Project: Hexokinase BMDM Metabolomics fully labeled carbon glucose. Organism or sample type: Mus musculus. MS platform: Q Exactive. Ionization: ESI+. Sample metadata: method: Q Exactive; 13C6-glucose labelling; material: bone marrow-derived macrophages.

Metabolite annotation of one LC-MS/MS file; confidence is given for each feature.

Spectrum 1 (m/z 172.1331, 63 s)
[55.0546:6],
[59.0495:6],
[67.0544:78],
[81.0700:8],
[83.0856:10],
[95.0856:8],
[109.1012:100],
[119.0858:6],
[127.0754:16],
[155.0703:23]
The ion is C9H18NO2+.
Peak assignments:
- m/z 55.0546 C4H7+
- m/z 59.0495 C3H7O+
- m/z 67.0544 C5H7+
- m/z 81.0700 C6H9+ (C3H9NO2 lost)
- m/z 83.0856 C6H11+ (C3H7NO2 lost)
- m/z 95.0856 C7H11+ (C2H7NO2 lost)
- m/z 109.1012 C8H13+ (CH5NO2 lost)
- m/z 119.0858 C9H11+ (2 H2O + NH3 lost)
- m/z 127.0754 C7H11O2+ (C2H7N lost)

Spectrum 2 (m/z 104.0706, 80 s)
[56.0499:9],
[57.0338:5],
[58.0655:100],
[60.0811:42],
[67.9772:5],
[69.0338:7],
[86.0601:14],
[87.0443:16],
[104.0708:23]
C4H10NO2+; most likely C4H9NO2 as [M+H]+. No structure assigned.
Peak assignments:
- m/z 56.0499 C3H6N+ (CH4O2 lost)
- m/z 57.0338 C3H5O+ (CH5NO lost)
- m/z 58.0655 C3H8N+ (CH2O2 lost)
- m/z 60.0811 C3H10N+ (CO2 lost)
- m/z 69.0338 C4H5O+ (H2O + NH3 lost)
- m/z 86.0601 C4H8NO+ (H2O lost)
- m/z 87.0443 C4H7O2+ (NH3 lost)
- m/z 104.0708 precursor

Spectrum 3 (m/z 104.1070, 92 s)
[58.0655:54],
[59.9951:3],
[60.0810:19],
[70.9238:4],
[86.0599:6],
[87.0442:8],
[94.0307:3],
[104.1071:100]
The ion is C5H14NO+. Class: Organonitrogen compounds.
Peak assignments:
- m/z 58.0655 C3H8N+ (C2H6O lost)
- m/z 60.0810 C3H10N+ (C2H4O lost)
- m/z 104.1071 precursor

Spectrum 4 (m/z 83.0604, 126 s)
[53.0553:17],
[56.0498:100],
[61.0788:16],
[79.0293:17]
C4H7N2+; most likely C4H6N2 as [M+H]+. No structure assigned.
Chance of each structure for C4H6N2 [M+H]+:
- Fomepizole, Cc1cn[nH]c1 (0.41)
- 1-Methylimidazole, Cn1ccnc1 (0.08)
- 4-methylimidazole, Cc1cnc[nH]1 (0.03)
- not listed (0.48)
Peak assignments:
- m/z 56.0498 C3H6N+ (HCN lost)

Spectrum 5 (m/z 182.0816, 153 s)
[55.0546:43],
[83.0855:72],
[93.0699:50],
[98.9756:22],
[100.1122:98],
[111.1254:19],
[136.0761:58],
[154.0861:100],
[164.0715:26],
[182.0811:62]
The ion is C9H12NO3+.
Chance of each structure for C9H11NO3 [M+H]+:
- Tyrosine, NC(Cc1ccc(O)cc1)C(=O)O (0.13)
- CC12C(=O)N=C(O)C1C1CCC2O1 (0.05)
- not listed (0.82)
Peak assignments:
- m/z 55.0546 C4H7+
- m/z 83.0855 C6H11+ (C3HNO3 lost)
- m/z 93.0699 C7H9+ (C2H3NO3 lost)
- m/z 136.0761 C8H10NO+ (CH2O2 lost)
- m/z 154.0861 C8H12NO2+ (CO lost)
- m/z 164.0715 C9H10NO2+ (H2O lost)
- m/z 182.0811 precursor

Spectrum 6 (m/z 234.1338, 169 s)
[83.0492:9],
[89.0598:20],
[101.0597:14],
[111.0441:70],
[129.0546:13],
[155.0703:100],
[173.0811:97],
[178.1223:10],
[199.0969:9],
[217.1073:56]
The ion is C10H20NO5+.
Peak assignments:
- m/z 83.0492 C5H7O+
- m/z 89.0598 C4H9O2+
- m/z 101.0597 C5H9O2+
- m/z 111.0441 C6H7O2+
- m/z 129.0546 C6H9O3+
- m/z 155.0703 C8H11O3+ (C2H9NO2 lost)
- m/z 173.0811 C8H13O4+ (C2H7NO lost)
- m/z 199.0969 C10H15O4+ (H2O + NH3 lost)
- m/z 217.1073 C10H17O5+ (NH3 lost)

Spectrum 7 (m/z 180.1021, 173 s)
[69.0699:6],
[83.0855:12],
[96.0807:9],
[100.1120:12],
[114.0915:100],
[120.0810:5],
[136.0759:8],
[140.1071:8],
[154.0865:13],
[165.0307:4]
The ion is C10H14NO2+.
Peak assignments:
- m/z 69.0699 C5H9+
- m/z 83.0855 C6H11+ (C4H3NO2 lost)
- m/z 96.0807 C6H10N+ (C4H4O2 lost)
- m/z 114.0915 C6H12NO+ (C4H2O lost)
- m/z 120.0810 C8H10N+ (C2H4O2 lost)
- m/z 136.0759 C8H10NO+ (C2H4O lost)
- m/z 154.0865 C8H12NO2+ (C2H2 lost)

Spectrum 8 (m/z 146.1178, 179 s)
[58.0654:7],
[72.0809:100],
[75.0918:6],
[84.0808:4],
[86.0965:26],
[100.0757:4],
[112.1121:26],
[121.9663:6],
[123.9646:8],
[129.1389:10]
The ion is C7H16NO2+. Class: Carboxylic acids and derivatives.
Peak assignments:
- m/z 58.0654 C3H8N+ (C4H8O2 lost)
- m/z 72.0809 C4H10N+ (C3H6O2 lost)
- m/z 84.0808 C5H10N+ (C2H6O2 lost)
- m/z 86.0965 C5H12N+ (C2H4O2 lost)
- m/z 100.0757 C5H10NO+ (C2H6O lost)

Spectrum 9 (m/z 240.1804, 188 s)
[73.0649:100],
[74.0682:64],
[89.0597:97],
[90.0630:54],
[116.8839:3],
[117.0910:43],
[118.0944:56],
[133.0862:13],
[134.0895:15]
The ion is C10H26NO5+. Another ion of the same compound would help confirm this.
Peak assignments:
- m/z 73.0649 C4H9O+
- m/z 89.0597 C4H9O2+
- m/z 117.0910 C6H13O2+

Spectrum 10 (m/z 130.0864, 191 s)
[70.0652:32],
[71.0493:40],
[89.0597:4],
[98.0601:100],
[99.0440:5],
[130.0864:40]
The ion is C6H12NO2+.
Peak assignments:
- m/z 70.0652 C4H8N+ (C2H4O2 lost)
- m/z 71.0493 C4H7O+ (C2H5NO lost)
- m/z 89.0597 C4H9O2+ (C2H3N lost)
- m/z 98.0601 C5H8NO+ (CH4O lost)
- m/z 99.0440 C5H7O2+ (CH5N lost)
- m/z 130.0864 precursor

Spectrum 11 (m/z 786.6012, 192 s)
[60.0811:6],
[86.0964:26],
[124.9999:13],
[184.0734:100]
PC 36:2, C44H84NO8P, [M+H]+; phosphatidylcholine by its class-specific fragments.
Peak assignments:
- m/z 60.0811 C3H10N+
- m/z 86.0964 C5H12N+
- m/z 124.9999 C2H6O4P+
- m/z 184.0734 C5H15NO4P+

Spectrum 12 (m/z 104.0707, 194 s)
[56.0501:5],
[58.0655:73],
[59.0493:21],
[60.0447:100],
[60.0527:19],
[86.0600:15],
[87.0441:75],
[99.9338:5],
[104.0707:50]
C4H10NO2+; most likely C4H9NO2 as [M+H]+. No structure assigned.
Peak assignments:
- m/z 56.0501 C3H6N+ (CH4O2 lost)
- m/z 58.0655 C3H8N+ (CH2O2 lost)
- m/z 59.0493 C3H7O+ (CH3NO lost)
- m/z 60.0447 C2H6NO+ (C2H4O lost)
- m/z 86.0600 C4H8NO+ (H2O lost)
- m/z 87.0441 C4H7O2+ (NH3 lost)
- m/z 104.0707 precursor

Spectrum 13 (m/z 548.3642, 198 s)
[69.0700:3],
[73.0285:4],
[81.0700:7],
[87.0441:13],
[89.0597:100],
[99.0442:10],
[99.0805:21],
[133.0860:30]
C24H54NO12+; most likely C24H50O12 as [M+NH4]+. No structure assigned. Class: Organooxygen compounds.
Peak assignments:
- m/z 73.0285 C3H5O2+
- m/z 81.0700 C6H9+
- m/z 87.0441 C4H7O2+
- m/z 89.0597 C4H9O2+
- m/z 99.0442 C5H7O2+
- m/z 99.0805 C6H11O+
- m/z 133.0860 C6H13O3+

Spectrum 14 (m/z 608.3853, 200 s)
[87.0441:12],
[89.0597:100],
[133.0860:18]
[M+NH4]+ of C26H54O14: HO-PEG13-OH, OCCOCCOCCOCCOCCOCCOCCOCCOCCOCCOCCOCCOCCO. Class: Organooxygen compounds.
Chance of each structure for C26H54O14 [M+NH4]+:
- HO-PEG13-OH, OCCOCCOCCOCCOCCOCCOCCOCCOCCOCCOCCOCCOCCO (0.97)
- not listed (0.03)
Peak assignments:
- m/z 87.0441 C4H7O2+
- m/z 89.0597 C4H9O2+
- m/z 133.0860 C6H13O3+

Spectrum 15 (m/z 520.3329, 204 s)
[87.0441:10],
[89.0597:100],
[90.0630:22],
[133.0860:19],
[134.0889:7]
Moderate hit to undecaethylene glycol, OCCOCCOCCOCCOCCOCCOCCOCCOCCOCCOCCO; C22H46O12 as [M+NH4]+. The formula is firmer than the structure.
Peak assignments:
- m/z 87.0441 C4H7O2+
- m/z 89.0597 C4H9O2+
- m/z 133.0860 C6H13O3+

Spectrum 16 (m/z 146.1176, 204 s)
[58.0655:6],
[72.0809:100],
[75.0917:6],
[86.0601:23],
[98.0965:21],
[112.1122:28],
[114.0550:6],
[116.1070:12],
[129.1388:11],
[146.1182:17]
The ion is C7H16NO2+.
Peak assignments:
- m/z 58.0655 C3H8N+ (C4H8O2 lost)
- m/z 72.0809 C4H10N+ (C3H6O2 lost)
- m/z 86.0601 C4H8NO+ (C3H8O lost)
- m/z 98.0965 C6H12N+ (CH4O2 lost)
- m/z 116.1070 C6H14NO+ (CH2O lost)
- m/z 146.1182 precursor

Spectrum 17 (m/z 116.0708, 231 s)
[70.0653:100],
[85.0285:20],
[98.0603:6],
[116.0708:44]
C5H10NO2+; most likely C5H9NO2 as [M+H]+. No structure assigned.
Chance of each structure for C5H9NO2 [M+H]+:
- 4-aminopent-4-enoic acid, C=C(N)CCC(=O)O (0.11)
- 6-aminooxan-2-one, NC1CCCC(=O)O1 (0.04)
- Proline, O=C(O)C1CCCN1 (0.03)
- not listed (0.82)
Peak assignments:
- m/z 70.0653 C4H8N+ (CH2O2 lost)
- m/z 85.0285 C4H5O2+ (CH5N lost)
- m/z 98.0603 C5H8NO+ (H2O lost)
- m/z 116.0708 precursor

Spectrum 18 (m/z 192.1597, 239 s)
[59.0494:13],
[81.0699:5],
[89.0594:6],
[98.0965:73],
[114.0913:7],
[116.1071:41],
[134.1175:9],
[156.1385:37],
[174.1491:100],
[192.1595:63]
Level 2: Triisopropanolamine | C9H21NO3 | [M+H]+ | CC(O)CN(CC(C)O)CC(C)O No standard was run, so an isomer is possible.
Peak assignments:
- m/z 59.0494 C3H7O+
- m/z 81.0699 C6H9+
- m/z 98.0965 C6H12N+ (C3H10O3 lost)
- m/z 114.0913 C6H12NO+ (C3H10O2 lost)
- m/z 116.1071 C6H14NO+ (C3H8O2 lost)
- m/z 156.1385 C9H18NO+ (2 H2O lost)
- m/z 174.1491 C9H20NO2+ (H2O lost)
- m/z 192.1595 precursor

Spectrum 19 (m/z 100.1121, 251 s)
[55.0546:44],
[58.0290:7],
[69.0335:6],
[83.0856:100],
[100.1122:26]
The ion is C6H14N+. Class: Organonitrogen compounds.
Peak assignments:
- m/z 55.0546 C4H7+ (C2H7N lost)
- m/z 83.0856 C6H11+ (NH3 lost)
- m/z 100.1122 precursor

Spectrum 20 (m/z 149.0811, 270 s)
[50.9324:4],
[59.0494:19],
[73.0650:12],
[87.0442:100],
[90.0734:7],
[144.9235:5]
C6H13O4+; most likely C6H12O4 as [M+H]+. No structure assigned.
Peak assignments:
- m/z 59.0494 C3H7O+ (C3H6O3 lost)
- m/z 73.0650 C4H9O+ (C2H4O3 lost)
- m/z 87.0442 C4H7O2+ (C2H6O2 lost)

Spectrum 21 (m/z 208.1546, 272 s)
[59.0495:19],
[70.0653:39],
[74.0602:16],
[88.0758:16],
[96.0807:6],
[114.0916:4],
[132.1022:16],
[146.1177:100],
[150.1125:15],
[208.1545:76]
The ion is C9H22NO4+.
Chance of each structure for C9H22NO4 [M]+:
- tris(2-hydroxyethyl)-(2-hydroxypropyl)azanium, CC(O)C[N+](CCO)(CCO)CCO (0.19)
- not listed (0.81)
Peak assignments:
- m/z 59.0495 C3H7O+
- m/z 70.0653 C4H8N+
- m/z 74.0602 C3H8NO+
- m/z 88.0758 C4H10NO+
- m/z 96.0807 C6H10N+
- m/z 114.0916 C6H12NO+ (C3H10O3 lost)
- m/z 132.1022 C6H14NO2+ (C3H8O2 lost)
- m/z 146.1177 C7H16NO2+ (C2H6O2 lost)
- m/z 150.1125 C6H16NO3+ (C3H6O lost)
- m/z 208.1545 precursor

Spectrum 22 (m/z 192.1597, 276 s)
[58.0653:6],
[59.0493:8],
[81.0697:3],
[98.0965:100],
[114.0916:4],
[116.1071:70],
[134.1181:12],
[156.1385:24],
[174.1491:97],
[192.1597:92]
[M+H]+ of Triisopropanolamine (C9H21NO3); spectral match. CC(O)CN(CC(C)O)CC(C)O A positional isomer or stereoisomer could give the same spectrum.
Peak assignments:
- m/z 59.0493 C3H7O+
- m/z 81.0697 C6H9+
- m/z 98.0965 C6H12N+ (C3H10O3 lost)
- m/z 114.0916 C6H12NO+ (C3H10O2 lost)
- m/z 116.1071 C6H14NO+ (C3H8O2 lost)
- m/z 156.1385 C9H18NO+ (2 H2O lost)
- m/z 174.1491 C9H20NO2+ (H2O lost)
- m/z 192.1597 precursor

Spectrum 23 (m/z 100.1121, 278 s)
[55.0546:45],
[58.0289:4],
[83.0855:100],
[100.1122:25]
The ion is C6H14N+. Class: Organonitrogen compounds.
Peak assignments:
- m/z 55.0546 C4H7+ (C2H7N lost)
- m/z 83.0855 C6H11+ (NH3 lost)
- m/z 100.1122 precursor

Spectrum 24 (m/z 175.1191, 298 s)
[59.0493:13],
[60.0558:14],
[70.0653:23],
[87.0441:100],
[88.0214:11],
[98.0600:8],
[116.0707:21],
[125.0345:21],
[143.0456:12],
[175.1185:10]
C6H15N4O2+; most likely C6H14N4O2 as [M+H]+. No structure assigned.
Chance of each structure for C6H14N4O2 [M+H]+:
- Arginine, NC(N)=NCCCC(N)C(=O)O (0.23)
- not listed (0.77)
Peak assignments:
- m/z 59.0493 C3H7O+
- m/z 70.0653 C4H8N+
- m/z 87.0441 C4H7O2+ (C2H8N4 lost)
- m/z 98.0600 C5H8NO+ (CH7N3O lost)
- m/z 116.0707 C5H10NO2+ (CH5N3 lost)
- m/z 175.1185 precursor

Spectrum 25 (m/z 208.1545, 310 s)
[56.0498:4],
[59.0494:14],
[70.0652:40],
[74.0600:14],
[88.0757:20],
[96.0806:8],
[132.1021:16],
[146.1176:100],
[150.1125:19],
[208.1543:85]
The ion is C9H22NO4+.
Peak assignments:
- m/z 56.0498 C3H6N+
- m/z 59.0494 C3H7O+
- m/z 70.0652 C4H8N+
- m/z 74.0600 C3H8NO+
- m/z 88.0757 C4H10NO+
- m/z 96.0806 C6H10N+
- m/z 132.1021 C6H14NO2+ (C3H8O2 lost)
- m/z 146.1176 C7H16NO2+ (C2H6O2 lost)
- m/z 150.1125 C6H16NO3+ (C3H6O lost)
- m/z 208.1543 precursor

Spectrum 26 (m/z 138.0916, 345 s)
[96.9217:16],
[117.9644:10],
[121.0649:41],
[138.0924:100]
The ion is C8H12NO+.
Peak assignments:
- m/z 121.0649 C8H9O+ (NH3 lost)
- m/z 138.0924 precursor

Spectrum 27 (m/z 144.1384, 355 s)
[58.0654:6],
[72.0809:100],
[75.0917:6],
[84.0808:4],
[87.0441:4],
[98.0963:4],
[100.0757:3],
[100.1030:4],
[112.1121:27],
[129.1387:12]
The ion is C8H18NO+.
Peak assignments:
- m/z 58.0654 C3H8N+ (C5H10O lost)
- m/z 72.0809 C4H10N+ (C4H8O lost)
- m/z 84.0808 C5H10N+ (C3H8O lost)
- m/z 98.0963 C6H12N+ (C2H6O lost)
- m/z 112.1121 C7H14N+ (CH4O lost)

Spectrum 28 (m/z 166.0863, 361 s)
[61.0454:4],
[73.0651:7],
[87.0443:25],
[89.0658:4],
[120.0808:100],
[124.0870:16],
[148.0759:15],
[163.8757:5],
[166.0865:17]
C9H12NO2+; most likely C9H11NO2 as [M+H]+. No structure assigned.
Chance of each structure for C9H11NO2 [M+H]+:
- Atrolactamide, CC(O)(C(N)=O)c1ccccc1 (0.30)
- not listed (0.70)
Peak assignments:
- m/z 73.0651 C4H9O+ (C5H3NO lost)
- m/z 87.0443 C4H7O2+ (C5H5N lost)
- m/z 120.0808 C8H10N+ (CH2O2 lost)
- m/z 148.0759 C9H10NO+ (H2O lost)
- m/z 166.0865 precursor

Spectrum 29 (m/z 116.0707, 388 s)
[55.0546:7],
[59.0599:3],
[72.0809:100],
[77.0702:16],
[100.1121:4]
The ion is C5H10NO2+.
Peak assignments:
- m/z 55.0546 C4H7+ (CH3NO2 lost)
- m/z 72.0809 C4H10N+ (CO2 lost)

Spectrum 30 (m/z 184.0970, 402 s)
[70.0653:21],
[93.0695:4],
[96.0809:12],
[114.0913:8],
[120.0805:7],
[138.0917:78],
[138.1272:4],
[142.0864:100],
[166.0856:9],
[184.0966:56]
C9H14NO3+; most likely C9H13NO3 as [M+H]+. No structure assigned.
Peak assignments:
- m/z 70.0653 C4H8N+
- m/z 93.0695 C7H9+ (C2H5NO3 lost)
- m/z 96.0809 C6H10N+ (C3H4O3 lost)
- m/z 114.0913 C6H12NO+ (C3H2O2 lost)
- m/z 120.0805 C8H10N+ (CH2O2 + H2O lost)
- m/z 138.0917 C8H12NO+ (CH2O2 lost)
- m/z 142.0864 C7H12NO2+ (C2H2O lost)
- m/z 166.0856 C9H12NO2+ (H2O lost)
- m/z 184.0966 precursor
